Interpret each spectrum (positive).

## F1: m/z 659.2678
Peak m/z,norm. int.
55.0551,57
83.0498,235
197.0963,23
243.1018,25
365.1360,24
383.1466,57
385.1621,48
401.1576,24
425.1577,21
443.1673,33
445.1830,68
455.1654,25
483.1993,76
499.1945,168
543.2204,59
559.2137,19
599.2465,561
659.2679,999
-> Ion C32H44NaO13+, likely [M+Na]+ of C32H44O13; structure open. (p = 0.99). tR 7.5 min.
Peak formulas, by exact mass: 55.0551: C4H7+; 83.0498: C5H7O+; 197.0963: C14H13O+; 243.1018: C15H15O3+; 365.1360: C20H22NaO5+; 383.1466: C20H24NaO6+; 385.1621: C20H26NaO6+; 401.1576: C20H26NaO7+; 443.1673: C22H28NaO8+; 445.1830: C22H30NaO8+; 599.2465: C30H40NaO11+; 659.2679: C32H44NaO13+ (precursor)

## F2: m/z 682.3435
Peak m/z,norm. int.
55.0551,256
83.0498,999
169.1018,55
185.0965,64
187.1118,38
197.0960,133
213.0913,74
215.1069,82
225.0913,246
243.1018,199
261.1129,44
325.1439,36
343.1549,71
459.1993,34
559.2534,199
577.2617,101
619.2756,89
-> Ion C34H52NO13+, likely [M+NH4]+ of C34H48O13; structure open. (p = 0.96). tR 7.5 min.
Peak formulas, by exact mass: 55.0551: C4H7+; 83.0498: C5H7O+; 169.1018: C13H13+; 185.0965: C13H13O+; 197.0960: C14H13O+; 213.0913: C14H13O2+; 215.1069: C14H15O2+; 225.0913: C15H13O2+; 243.1018: C15H15O3+; 261.1129: C15H17O4+; 343.1549: C20H23O5+; 619.2756: C32H43O12+

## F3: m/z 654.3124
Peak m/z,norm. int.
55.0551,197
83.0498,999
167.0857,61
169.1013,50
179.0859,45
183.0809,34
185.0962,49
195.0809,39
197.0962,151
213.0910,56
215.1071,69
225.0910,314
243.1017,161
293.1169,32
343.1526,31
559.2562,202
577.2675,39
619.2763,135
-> Ion C32H48NO13+, likely [M+NH4]+ of C32H44O13; structure open. (p = 0.94). tR 7.6 min.
Peak formulas, by exact mass: 55.0551: C4H7+; 83.0498: C5H7O+; 167.0857: C13H11+; 169.1013: C13H13+; 179.0859: C14H11+; 185.0962: C13H13O+; 197.0962: C14H13O+; 213.0910: C14H13O2+; 215.1071: C14H15O2+; 225.0910: C15H13O2+; 243.1017: C15H15O3+; 559.2562: C30H39O10+; 619.2763: C32H43O12+

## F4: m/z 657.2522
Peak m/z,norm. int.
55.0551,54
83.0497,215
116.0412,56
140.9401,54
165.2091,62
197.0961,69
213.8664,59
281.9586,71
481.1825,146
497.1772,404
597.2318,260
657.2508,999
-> The ion is C32H42NaO13+. (p = 0.94). tR 7.6 min.
Chance of each structure for C32H42O13 [M+Na]+: 0.11 CC=C(C)C(=O)OC1CC(OC(C)=O)C2(CO)COC3C2C12COC(O)C2C(C)(C12OC1(C)C1CC2OC2OC=CC21O)C3O; 0.03 COC(=O)C12COC3C1C1(COC(O)C1C(C)(C14OC1(C)C1CC4OC4OC=CC41O)C3O)C(C(=O)C(C)C)CC2OC(C)=O; 0.86 other
Peak formulas, by exact mass: 55.0551: C4H7+; 83.0497: C5H7O+; 197.0961: C14H13O+; 481.1825: C25H30NaO8+; 497.1772: C25H30NaO9+; 597.2318: C30H38NaO11+; 657.2508: C32H42NaO13+ (precursor)

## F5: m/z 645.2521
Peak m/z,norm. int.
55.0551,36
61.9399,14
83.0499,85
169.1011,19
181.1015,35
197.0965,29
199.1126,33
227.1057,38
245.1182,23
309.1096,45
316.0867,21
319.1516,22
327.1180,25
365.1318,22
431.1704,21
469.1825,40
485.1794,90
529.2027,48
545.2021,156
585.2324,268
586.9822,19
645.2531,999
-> Ion C31H42NaO13+, likely [M+Na]+ of C31H42O13; structure open. (p = 0.98). tR 7.6 min.
Peak formulas, by exact mass: 55.0551: C4H7+; 83.0499: C5H7O+; 169.1011: C13H13+; 181.1015: C14H13+; 197.0965: C14H13O+; 199.1126: C14H15O+; 245.1182: C15H17O3+; 309.1096: C17H18NaO4+; 319.1516: C16H24NaO5+; 327.1180: C26H15+; 431.1704: C23H27O8+; 469.1825: C24H30NaO8+; 529.2027: C26H34NaO10+; 585.2324: C29H38NaO11+; 645.2531: C31H42NaO13+ (precursor)

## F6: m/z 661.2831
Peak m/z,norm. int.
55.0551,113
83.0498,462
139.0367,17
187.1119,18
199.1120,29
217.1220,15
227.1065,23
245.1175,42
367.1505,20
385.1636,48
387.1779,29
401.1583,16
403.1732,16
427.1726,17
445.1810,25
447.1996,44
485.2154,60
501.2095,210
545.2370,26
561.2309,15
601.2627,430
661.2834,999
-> Ion C32H46NaO13+, likely [M+Na]+ of C32H46O13; structure open. (p = 0.98). tR 7.6 min.
Peak formulas, by exact mass: 55.0551: C4H7+; 83.0498: C5H7O+; 199.1120: C14H15O+; 227.1065: C15H15O2+; 245.1175: C15H17O3+; 367.1505: C20H24NaO5+; 387.1779: C20H28NaO6+; 501.2095: C25H34NaO9+; 601.2627: C30H42NaO11+; 661.2834: C32H46NaO13+ (precursor)

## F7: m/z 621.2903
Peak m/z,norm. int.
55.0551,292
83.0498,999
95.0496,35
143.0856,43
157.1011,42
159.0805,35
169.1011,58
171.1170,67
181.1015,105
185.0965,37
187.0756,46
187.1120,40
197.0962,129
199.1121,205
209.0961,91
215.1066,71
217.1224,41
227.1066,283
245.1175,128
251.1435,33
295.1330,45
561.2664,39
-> The ion is C32H45O12+. (p = 0.98). tR 7.6 min.
Peak formulas, by exact mass: 55.0551: C4H7+; 83.0498: C5H7O+; 143.0856: C11H11+; 157.1011: C12H13+; 169.1011: C13H13+; 171.1170: C13H15+; 181.1015: C14H13+; 187.0756: C12H11O2+; 187.1120: C13H15O+; 197.0962: C14H13O+; 199.1121: C14H15O+; 209.0961: C15H13O+; 215.1066: C14H15O2+; 217.1224: C14H17O2+; 227.1066: C15H15O2+; 245.1175: C15H17O3+; 295.1330: C19H19O3+

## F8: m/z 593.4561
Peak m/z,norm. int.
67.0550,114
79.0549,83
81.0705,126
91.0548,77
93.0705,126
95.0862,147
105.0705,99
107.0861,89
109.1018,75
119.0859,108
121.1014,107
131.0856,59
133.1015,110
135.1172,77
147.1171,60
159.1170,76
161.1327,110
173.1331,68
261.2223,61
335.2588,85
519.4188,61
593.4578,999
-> The ion is C39H61O4+. (p = 0.91). tR 7.7 min.
Peak formulas, by exact mass: 67.0550: C5H7+; 79.0549: C6H7+; 81.0705: C6H9+; 91.0548: C7H7+; 93.0705: C7H9+; 95.0862: C7H11+; 105.0705: C8H9+; 107.0861: C8H11+; 109.1018: C8H13+; 119.0859: C9H11+; 121.1014: C9H13+; 131.0856: C10H11+; 133.1015: C10H13+; 135.1172: C10H15+; 147.1171: C11H15+; 159.1170: C12H15+; 161.1327: C12H17+; 173.1331: C13H17+; 261.2223: C18H29O+; 335.2588: C21H35O3+; 519.4188: C36H55O2+; 593.4578: C39H61O4+ (precursor)

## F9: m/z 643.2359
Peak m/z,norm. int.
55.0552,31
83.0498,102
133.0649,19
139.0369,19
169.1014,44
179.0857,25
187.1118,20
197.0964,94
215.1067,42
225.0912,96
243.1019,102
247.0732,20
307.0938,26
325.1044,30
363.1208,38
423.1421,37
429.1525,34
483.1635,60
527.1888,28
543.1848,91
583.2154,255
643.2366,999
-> Ion C31H40NaO13+, likely [M+Na]+ of C31H40O13; structure open. (p = 0.99). tR 7.7 min.
Peak formulas, by exact mass: 55.0552: C4H7+; 83.0498: C5H7O+; 133.0649: C9H9O+; 139.0369: C5H8NaO3+; 169.1014: C13H13+; 179.0857: C14H11+; 187.1118: C13H15O+; 197.0964: C14H13O+; 215.1067: C14H15O2+; 225.0912: C15H13O2+; 243.1019: C15H15O3+; 247.0732: C15H12NaO2+; 307.0938: C17H16NaO4+; 325.1044: C17H18NaO5+; 363.1208: C20H20NaO5+; 429.1525: C21H26NaO8+; 527.1888: C26H32NaO10+; 583.2154: C29H36NaO11+; 643.2366: C31H40NaO13+ (precursor)

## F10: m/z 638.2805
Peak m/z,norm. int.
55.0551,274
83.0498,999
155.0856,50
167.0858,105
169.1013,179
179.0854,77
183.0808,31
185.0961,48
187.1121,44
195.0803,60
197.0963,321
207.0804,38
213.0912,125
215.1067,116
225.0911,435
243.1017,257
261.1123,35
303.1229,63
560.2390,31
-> Ion C31H44NO13+, likely [M+NH4]+ of C31H40O13; structure open. (p = 0.99). tR 7.7 min.
Peak formulas, by exact mass: 55.0551: C4H7+; 83.0498: C5H7O+; 155.0856: C12H11+; 167.0858: C13H11+; 169.1013: C13H13+; 179.0854: C14H11+; 185.0961: C13H13O+; 187.1121: C13H15O+; 195.0803: C14H11O+; 197.0963: C14H13O+; 213.0912: C14H13O2+; 215.1067: C14H15O2+; 225.0911: C15H13O2+; 243.1017: C15H15O3+; 303.1229: C17H19O5+

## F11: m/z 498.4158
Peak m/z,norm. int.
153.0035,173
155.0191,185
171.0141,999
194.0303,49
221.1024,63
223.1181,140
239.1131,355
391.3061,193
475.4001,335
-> Unassigned. tR 7.7 min.

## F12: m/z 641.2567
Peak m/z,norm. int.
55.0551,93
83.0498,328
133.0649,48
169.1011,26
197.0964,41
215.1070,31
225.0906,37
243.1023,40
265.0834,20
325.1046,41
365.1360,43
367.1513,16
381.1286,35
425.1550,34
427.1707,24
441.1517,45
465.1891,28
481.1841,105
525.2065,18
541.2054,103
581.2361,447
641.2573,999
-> Ion C32H42NaO12+, likely [M+Na]+ of C32H42O12; structure open. (p = 0.98). tR 7.7 min.
Chance of each structure for C32H42O12 [M+Na]+: 0.13 CC=C(C)C(=O)OC1C(C)=C2C(C1OC(=O)C=C(C)C)C(C)(OC(C)=O)CC(OC(=O)C(C)=CC)C1(O)C2OC(=O)C1(C)O; 0.05 CC=C(C)C(=O)OC1C(C)=C2C(C1OC(=O)C(C)=CC)C(C)(OC(C)=O)CC(OC(=O)C=C(C)C)C1(O)C2OC(=O)C1(C)O; 0.82 other
Peak formulas, by exact mass: 55.0551: C4H7+; 83.0498: C5H7O+; 133.0649: C9H9O+; 169.1011: C13H13+; 197.0964: C14H13O+; 215.1070: C14H15O2+; 225.0906: C15H13O2+; 243.1023: C15H15O3+; 265.0834: C15H14NaO3+; 325.1046: C17H18NaO5+; 365.1360: C20H22NaO5+; 441.1517: C22H26NaO8+; 581.2361: C30H38NaO10+; 641.2573: C32H42NaO12+ (precursor)

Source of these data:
Species: Arnoglossum plantagineum
Mass spectrometer: Orbitrap Fusion
Sample: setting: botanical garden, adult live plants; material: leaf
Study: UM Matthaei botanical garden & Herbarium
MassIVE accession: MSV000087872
